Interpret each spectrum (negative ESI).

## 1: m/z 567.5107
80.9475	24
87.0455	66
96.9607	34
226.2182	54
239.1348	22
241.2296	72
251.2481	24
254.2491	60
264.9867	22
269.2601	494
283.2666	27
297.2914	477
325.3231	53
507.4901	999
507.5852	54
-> Composition C34H67N2O4-; not identified further. Class: Fatty Acyls. Confidence 0.96. Retention time: 41 s. Collision energy 77.
Assigned peaks: 87.0455: C4H7O2- | 226.2182: C14H28NO- | 241.2296: C14H29N2O- | 254.2491: C16H32NO- | 269.2601: C16H33N2O- | 297.2914: C18H37N2O- | 325.3231: C20H41N2O- | 507.4901: C32H63N2O2- (loss of C2H4O2)

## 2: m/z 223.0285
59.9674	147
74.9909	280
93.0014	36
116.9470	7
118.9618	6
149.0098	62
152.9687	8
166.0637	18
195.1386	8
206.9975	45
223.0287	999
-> The ion is best explained as C7H11O6S-. Retention time: 41 s. Collision energy 77.
Assigned peaks: 74.9909: C2H3OS- | 93.0014: C2H5O2S- | 149.0098: C4H5O6- (loss of C3H6S) | 206.9975: C6H7O6S- (loss of CH4) | 223.0287: C7H11O6S- (precursor)

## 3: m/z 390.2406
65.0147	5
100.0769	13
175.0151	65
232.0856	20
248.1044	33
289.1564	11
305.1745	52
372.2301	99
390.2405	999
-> C21H32N3O4-; most likely C21H33N3O4 as [M-H]-. No structure assigned. Confidence 0.91. Retention time: 42 s. Collision energy 77.
Chance of each structure for C21H33N3O4 [M-H]-: CC(C)(C)C(=O)Nc1cc(NC(=O)C(C)(C)C)c(O)c(NC(=O)C(C)(C)C)c1 (in silico) 0.14 | CC(C)(C)NC(=O)c1cc(NC(=O)C(C)(C)C)c(O)c(NC(=O)C(C)(C)C)c1 0.06 | CC(C)(C)NC(=O)c1cc(NC(=O)C(C)(C)C)cc(NC(=O)C(C)(C)C)c1O 0.03 | none of these 0.77
Assigned peaks: 65.0147: C3HN2- | 100.0769: C5H10NO- | 232.0856: C12H12N2O3-• | 248.1044: C12H14N3O3- | 289.1564: C16H21N2O3- | 305.1745: C16H23N3O3-• | 372.2301: C21H30N3O3- (loss of H2O) | 390.2405: C21H32N3O4- (precursor)

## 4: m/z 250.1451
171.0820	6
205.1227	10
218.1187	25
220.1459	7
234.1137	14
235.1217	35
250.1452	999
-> Composition C14H20NO3-; not identified further. Confidence 1.00. Retention time: 42 s. Collision energy 77.
Assigned peaks: 171.0820: C12H11O- (loss of C2H9NO2) | 205.1227: C13H17O2- (loss of CH3NO) | 218.1187: C13H16NO2- (loss of CH4O) | 234.1137: C13H16NO3- (loss of CH4) | 235.1217: C13H17NO3-• | 250.1452: C14H20NO3- (precursor)

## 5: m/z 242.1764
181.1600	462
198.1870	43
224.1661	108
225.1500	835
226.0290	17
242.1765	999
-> C13H24NO3-; most likely C13H25NO3 as [M-H]-. No structure assigned. Class: Fatty Acyls. Confidence 1.00. Retention time: 42 s. Collision energy 77.
Chance of each structure for C13H25NO3 [M-H]-: 13-amino-13-oxotridecanoic acid, NC(=O)CCCCCCCCCCCC(=O)O (in silico) 0.17 | none of these 0.83
Assigned peaks: 181.1600: C12H21O- (loss of CH3NO2) | 198.1870: C12H24NO- (loss of CO2) | 224.1661: C13H22NO2- (loss of H2O) | 225.1500: C13H21O3- (loss of NH3) | 242.1765: C13H24NO3- (precursor)

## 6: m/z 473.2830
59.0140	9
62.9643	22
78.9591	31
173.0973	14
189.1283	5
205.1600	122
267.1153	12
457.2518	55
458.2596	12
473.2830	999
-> C28H42O4P-; most likely C28H43O4P as [M-H]-. No structure assigned. Class: Organic phosphoric acids and derivatives. Confidence 0.96. Retention time: 43 s. Collision energy 77.
Chance of each structure for C28H43O4P [M-H]-: bis(2,4-ditert-butylphenyl) hydrogen phosphate, CC(C)(C)c1ccc(OP(=O)(O)Oc2ccc(C(C)(C)C)cc2C(C)(C)C)c(C(C)(C)C)c1 0.46 | bis(3,5-ditert-butyl-4-hydroxyphenyl)phosphinic acid, CC(C)(C)c1cc(P(=O)(O)c2cc(C(C)(C)C)c(O)c(C(C)(C)C)c2)cc(C(C)(C)C)c1O 0.09 | CC(C)(C)CC(C)(C)c1ccc(OP(=O)(O)Oc2ccc(C(C)(C)CC(C)(C)C)cc2)cc1 0.06 | bis(3,5-ditert-butylphenyl) hydrogen phosphate, CC(C)(C)c1cc(OP(=O)(O)Oc2cc(C(C)(C)C)cc(C(C)(C)C)c2)cc(C(C)(C)C)c1 0.03 | none of these 0.36
Assigned peaks: 78.9591: O3P- | 173.0973: C12H13O- | 189.1283: C13H17O- | 205.1600: C14H21O- | 267.1153: C14H20O3P- | 457.2518: C27H38O4P- (loss of CH4) | 473.2830: C28H42O4P- (precursor)

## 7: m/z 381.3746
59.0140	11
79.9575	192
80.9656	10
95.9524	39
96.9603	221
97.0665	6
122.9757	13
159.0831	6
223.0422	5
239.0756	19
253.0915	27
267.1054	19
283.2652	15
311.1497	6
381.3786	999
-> Not annotated. Retention time: 44 s. Collision energy 77.

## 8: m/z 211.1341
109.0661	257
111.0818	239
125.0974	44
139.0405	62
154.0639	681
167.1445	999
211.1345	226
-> C12H19O3-; most likely C12H20O3 as [M-H]-. No structure assigned. Confidence 0.99. Retention time: 44 s. Collision energy 77.
Chance of each structure for C12H20O3 [M-H]-: 2-tert-butyl-5,5-dimethyl-4-oxohex-2-enoic acid, CC(C)(C)C(=O)C=C(C(=O)O)C(C)(C)C 0.06 | 3,3-bis(2-methylpropyl)oxolane-2,5-dione, CC(C)CC1(CC(C)C)CC(=O)OC1=O 0.06 | 3,5-ditert-butyl-5-hydroxyfuran-2-one, CC(C)(C)C1=CC(O)(C(C)(C)C)OC1=O 0.06 | 3,4-ditert-butyloxolane-2,5-dione, CC(C)(C)C1C(=O)OC(=O)C1C(C)(C)C 0.03 | none of these 0.79
Assigned peaks: 109.0661: C7H9O- | 111.0818: C7H11O- | 125.0974: C8H13O- (loss of C4H6O2) | 139.0405: C7H7O3- (loss of C5H12) | 154.0639: C8H10O3-• | 167.1445: C11H19O- (loss of CO2) | 211.1345: C12H19O3- (precursor)

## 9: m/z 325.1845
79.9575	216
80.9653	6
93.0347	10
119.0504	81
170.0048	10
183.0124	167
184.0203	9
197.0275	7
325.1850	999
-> C18H29O3S-; most likely C18H30O3S as [M-H]-. No structure assigned. Class: Benzene and substituted derivatives. Confidence 0.99. Retention time: 44 s. Collision energy 77.
Chance of each structure for C18H30O3S [M-H]-: 4-dodecan-3-ylbenzenesulfonic acid, CCCCCCCCCC(CC)c1ccc(S(=O)(=O)O)cc1 0.14 | 2-dodecan-3-ylbenzenesulfonic acid, CCCCCCCCCC(CC)c1ccccc1S(=O)(=O)O 0.05 | 4-dodecan-2-ylbenzenesulfonic acid, CCCCCCCCCCC(C)c1ccc(S(=O)(=O)O)cc1 0.05 | none of these 0.76
Assigned peaks: 93.0347: C6H5O- | 119.0504: C8H7O- | 183.0124: C8H7O3S- | 325.1850: C18H29O3S- (precursor)

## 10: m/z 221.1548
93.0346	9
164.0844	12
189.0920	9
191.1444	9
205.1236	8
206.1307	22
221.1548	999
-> Composition C14H21O2-; not identified further. Class: Benzene and substituted derivatives. May be an in-source fragment. Confidence 1.00. Retention time: 44 s. Collision energy 77.
Assigned peaks: 93.0346: C6H5O- | 164.0844: C10H12O2-• | 191.1444: C13H19O- (loss of CH2O) | 205.1236: C13H17O2- (loss of CH4) | 206.1307: C13H18O2-• | 221.1548: C14H21O2- (precursor)

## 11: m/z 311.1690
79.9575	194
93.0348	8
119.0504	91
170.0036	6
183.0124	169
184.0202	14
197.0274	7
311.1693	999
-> C17H27O3S-; most likely C17H28O3S as [M-H]-. No structure assigned. Class: Benzene and substituted derivatives. Confidence 1.00. Retention time: 45 s. Collision energy 77.
Chance of each structure for C17H28O3S [M-H]-: 4-undecan-3-ylbenzenesulfonic acid, CCCCCCCCC(CC)c1ccc(S(=O)(=O)O)cc1 0.14 | 4-undecan-2-ylbenzenesulfonic acid, CCCCCCCCCC(C)c1ccc(S(=O)(=O)O)cc1 0.08 | none of these 0.78
Assigned peaks: 93.0348: C6H5O- | 119.0504: C8H7O- | 183.0124: C8H7O3S- | 311.1693: C17H27O3S- (precursor)

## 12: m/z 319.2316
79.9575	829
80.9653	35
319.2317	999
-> C17H35O3S-; most likely C17H36O3S as [M-H]-. No structure assigned. Confidence 0.97. Retention time: 46 s. Collision energy 77.
Chance of each structure for C17H36O3S [M-H]-: heptadecane-1-sulfonic acid, CCCCCCCCCCCCCCCCCS(=O)(=O)O 0.10 | none of these 0.90
Assigned peaks: 80.9653: HO3S- | 319.2317: C17H35O3S- (precursor)

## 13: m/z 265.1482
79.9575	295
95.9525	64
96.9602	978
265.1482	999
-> [M-H]- of C12H26O4S: Dodecyl sulfate, CCCCCCCCCCCCOS(=O)(=O)O, or an isomer much like it. Confidence 0.91. Retention time: 46 s. Collision energy 77.
Chance of each structure for C12H26O4S [M-H]-: Dodecyl sulfate, CCCCCCCCCCCCOS(=O)(=O)O 0.91 | none of these 0.09
Assigned peaks: 96.9602: HO4S- | 265.1482: C12H25O4S- (precursor)

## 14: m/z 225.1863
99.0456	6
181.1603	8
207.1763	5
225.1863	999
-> Composition C14H25O2-; not identified further. May be an in-source fragment. Confidence 1.00. Retention time: 49 s. Collision energy 77.
Assigned peaks: 99.0456: C5H7O2- | 181.1603: C12H21O- (loss of C2H4O) | 207.1763: C14H23O- (loss of H2O) | 225.1863: C14H25O2- (precursor)

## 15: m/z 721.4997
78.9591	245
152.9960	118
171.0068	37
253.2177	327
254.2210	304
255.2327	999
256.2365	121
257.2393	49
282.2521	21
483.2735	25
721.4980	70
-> Head-group and chain ions give phosphatidylglycerol (or its isomer BMP): PG 16:0_16:0, C38H75O10P, [M-H]-. Retention time: 50 s. Collision energy 77.
Assigned peaks: 78.9591: O3P- | 152.9960: C3H6O5P- | 253.2177: C16H29O2- | 255.2327: C16H31O2- | 721.4980: C38H74O10P- (precursor)

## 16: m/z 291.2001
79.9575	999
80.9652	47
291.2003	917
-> C15H31O3S-; most likely C15H32O3S as [M-H]-. No structure assigned. Class: Organic sulfonic acids and derivatives. Confidence 0.98. Retention time: 50 s. Collision energy 77.
Chance of each structure for C15H32O3S [M-H]-: pentadecane-1-sulfonic acid, CCCCCCCCCCCCCCCS(=O)(=O)O 0.30 | none of these 0.70
Assigned peaks: 80.9652: HO3S- | 291.2003: C15H31O3S- (precursor)

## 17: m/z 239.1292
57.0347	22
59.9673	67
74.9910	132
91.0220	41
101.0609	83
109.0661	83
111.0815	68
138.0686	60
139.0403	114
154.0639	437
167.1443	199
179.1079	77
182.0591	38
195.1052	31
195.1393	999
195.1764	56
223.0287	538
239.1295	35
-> C13H19O4-; most likely C13H20O4 as [M-H]-. No structure assigned. Confidence 0.99. Retention time: 51 s. Collision energy 77.
Chance of each structure for C13H20O4 [M-H]-: CC(C)CC(=O)C1=C(O)C(CC(C)C)OC1=O 0.20 | none of these 0.80
Assigned peaks: 101.0609: C5H9O2- | 109.0661: C7H9O- | 111.0815: C7H11O- | 139.0403: C7H7O3- | 154.0639: C8H10O3-• | 167.1443: C11H19O- (loss of C2O3) | 179.1079: C11H15O2- (loss of C2H4O2) | 195.1393: C12H19O2- (loss of CO2) | 239.1295: C13H19O4- (precursor)

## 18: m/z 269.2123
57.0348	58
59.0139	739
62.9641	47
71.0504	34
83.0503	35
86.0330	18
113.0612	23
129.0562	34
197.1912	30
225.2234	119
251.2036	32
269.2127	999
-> Composition C16H29O3-; not identified further. May be an in-source fragment. Confidence 0.99. Retention time: 51 s. Collision energy 77.
Assigned peaks: 57.0348: C3H5O- | 59.0139: C2H3O2- | 71.0504: C4H7O- | 83.0503: C5H7O- | 129.0562: C6H9O3- | 197.1912: C13H25O- (loss of C3H4O2) | 225.2234: C15H29O- (loss of CO2) | 269.2127: C16H29O3- (precursor)

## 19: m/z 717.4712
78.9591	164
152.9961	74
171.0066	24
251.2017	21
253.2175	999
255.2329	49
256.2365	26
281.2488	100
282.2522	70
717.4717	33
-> Lipid: PG 16:1_16:1 (C38H71O10P, [M-H]-). Double-bond positions are not determined. Retention time: 52 s. Collision energy 77.
Assigned peaks: 78.9591: O3P- | 152.9961: C3H6O5P- | 253.2175: C16H29O2- | 255.2329: C16H31O2- | 281.2488: C18H33O2- | 717.4717: C38H70O10P- (precursor)

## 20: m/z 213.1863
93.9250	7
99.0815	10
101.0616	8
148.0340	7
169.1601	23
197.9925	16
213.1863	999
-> C13H25O2-; most likely C13H26O2 as [M-H]-. No structure assigned. Class: Fatty Acyls. Confidence 0.95. Retention time: 52 s. Collision energy 77.
Assigned peaks: 99.0815: C6H11O- | 101.0616: C5H9O2- | 169.1601: C11H21O- (loss of C2H4O) | 213.1863: C13H25O2- (precursor)

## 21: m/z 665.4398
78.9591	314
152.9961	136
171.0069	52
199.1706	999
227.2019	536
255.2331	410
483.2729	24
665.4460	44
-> PG 28:0, C34H67O10P, [M-H]-; phosphatidylglycerol (or its isomer BMP) by its class-specific fragments. Retention time: 52 s. Collision energy 77.
Assigned peaks: 78.9591: O3P- | 152.9961: C3H6O5P- | 171.0069: C3H8O6P- | 199.1706: C12H23O2- | 227.2019: C14H27O2- | 255.2331: C16H31O2- | 665.4460: C34H66O10P- (precursor)

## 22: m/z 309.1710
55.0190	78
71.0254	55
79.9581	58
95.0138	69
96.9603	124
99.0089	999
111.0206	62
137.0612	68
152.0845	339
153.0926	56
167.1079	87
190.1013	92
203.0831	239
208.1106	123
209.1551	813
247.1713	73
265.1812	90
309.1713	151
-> Composition C17H25O5-; not identified further. Confidence 1.00. Retention time: 54 s. Collision energy 77.
Assigned peaks: 55.0190: C3H3O- | 95.0138: C5H3O2- | 99.0089: C4H3O3- | 137.0612: C8H9O2- | 152.0845: C9H12O2-• | 153.0926: C9H13O2- | 167.1079: C10H15O2- | 208.1106: C12H16O3-• | 209.1551: C13H21O2- | 247.1713: C16H23O2- (loss of CH2O3) | 265.1812: C16H25O3- (loss of CO2) | 309.1713: C17H25O5- (precursor)

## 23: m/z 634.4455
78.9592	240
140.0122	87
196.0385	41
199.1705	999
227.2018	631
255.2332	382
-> Lipid: PE 28:0 (C33H66NO8P, [M-H]-). Only the total of carbons and double bonds is known. Retention time: 55 s. Collision energy 77.
Assigned peaks: 78.9592: O3P- | 140.0122: C2H7NO4P- | 196.0385: C5H11NO5P- | 199.1705: C12H23O2- | 227.2018: C14H27O2- | 255.2332: C16H31O2-

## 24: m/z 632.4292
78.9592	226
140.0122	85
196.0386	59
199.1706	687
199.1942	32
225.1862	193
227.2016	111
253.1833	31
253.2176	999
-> Head-group and chain ions give phosphatidylethanolamine: PE 12:0_16:1, C33H64NO8P, [M-H]-. Retention time: 56 s. Collision energy 77.
Assigned peaks: 78.9592: O3P- | 140.0122: C2H7NO4P- | 196.0386: C5H11NO5P- | 199.1706: C12H23O2- | 225.1862: C14H25O2- | 227.2016: C14H27O2- | 253.2176: C16H29O2-

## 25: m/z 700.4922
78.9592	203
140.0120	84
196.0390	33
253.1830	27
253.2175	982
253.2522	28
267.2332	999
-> Lipid: PE 16:1_17:1 (C38H72NO8P, [M-H]-). Retention time: 56 s. Collision energy 77.
Assigned peaks: 78.9592: O3P- | 140.0120: C2H7NO4P- | 253.2175: C16H29O2- | 267.2332: C17H31O2-

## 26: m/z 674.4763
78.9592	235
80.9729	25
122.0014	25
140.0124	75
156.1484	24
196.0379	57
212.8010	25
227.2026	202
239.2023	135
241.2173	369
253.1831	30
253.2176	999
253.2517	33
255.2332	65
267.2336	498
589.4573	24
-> Fragments are those of a phosphatidylethanolamine. Mass fits PE 31:1, C36H70NO8P, as [M-H]-. Retention time: 58 s. Collision energy 77.
Assigned peaks: 78.9592: O3P- | 140.0124: C2H7NO4P- | 196.0379: C5H11NO5P- | 227.2026: C14H27O2- | 239.2023: C15H27O2- | 241.2173: C15H29O2- | 253.2176: C16H29O2- | 255.2332: C16H31O2- | 267.2336: C17H31O2-

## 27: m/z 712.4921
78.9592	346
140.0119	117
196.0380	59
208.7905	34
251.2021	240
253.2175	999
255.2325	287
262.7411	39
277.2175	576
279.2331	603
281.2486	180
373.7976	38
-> Lipid: PE 34:3 (C39H72NO8P, [M-H]-). Retention time: 58 s. Collision energy 77.
Assigned peaks: 78.9592: O3P- | 140.0119: C2H7NO4P- | 196.0380: C5H11NO5P- | 251.2021: C16H27O2- | 253.2175: C16H29O2- | 255.2325: C16H31O2- | 277.2175: C18H29O2- | 279.2331: C18H31O2- | 281.2486: C18H33O2-

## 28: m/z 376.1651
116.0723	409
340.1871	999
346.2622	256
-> C16H27ClN3O5-; most likely C16H27N3O5 as [M+Cl]-. No structure assigned. This ion alone may not settle the call. Confidence 0.91. Retention time: 62 s. Collision energy 77.
Assigned peaks: 116.0723: C5H10NO2- | 340.1871: C16H26N3O5- (loss of HCl)

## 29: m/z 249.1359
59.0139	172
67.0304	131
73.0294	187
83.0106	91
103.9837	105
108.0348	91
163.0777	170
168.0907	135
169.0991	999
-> C12H17N4O2-; most likely C12H18N4O2 as [M-H]-. No structure assigned. Confidence 0.97. Retention time: 62 s. Collision energy 77.
Chance of each structure for C12H18N4O2 [M-H]-: Cyclo(histidyl-leucyl), CC(C)CC1NC(=O)C(Cc2cnc[nH]2)NC1=O 0.48 | 3,6-diethoxy-2-(1H-imidazol-5-ylmethyl)-2,5-dihydropyrazine, CCOC1=NC(Cc2cnc[nH]2)C(OCC)=NC1 0.04 | none of these 0.48
Assigned peaks: 59.0139: C2H3O2- | 67.0304: C3H3N2- | 73.0294: C3H5O2- | 168.0907: C8H12N2O2-• | 169.0991: C8H13N2O2- (loss of C4H4N2)

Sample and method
Sample origin: Escherichia coli
Mass spectrometer: Thermo Orbitrap Exploris 240
Preparation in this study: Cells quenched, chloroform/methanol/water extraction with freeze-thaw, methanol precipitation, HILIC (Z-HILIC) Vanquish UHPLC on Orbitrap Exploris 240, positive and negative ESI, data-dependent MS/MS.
Time: 0 h
Material: bacterial cell pellet
Dose: 4x MIC
Strain: clinical isolate
Dataset: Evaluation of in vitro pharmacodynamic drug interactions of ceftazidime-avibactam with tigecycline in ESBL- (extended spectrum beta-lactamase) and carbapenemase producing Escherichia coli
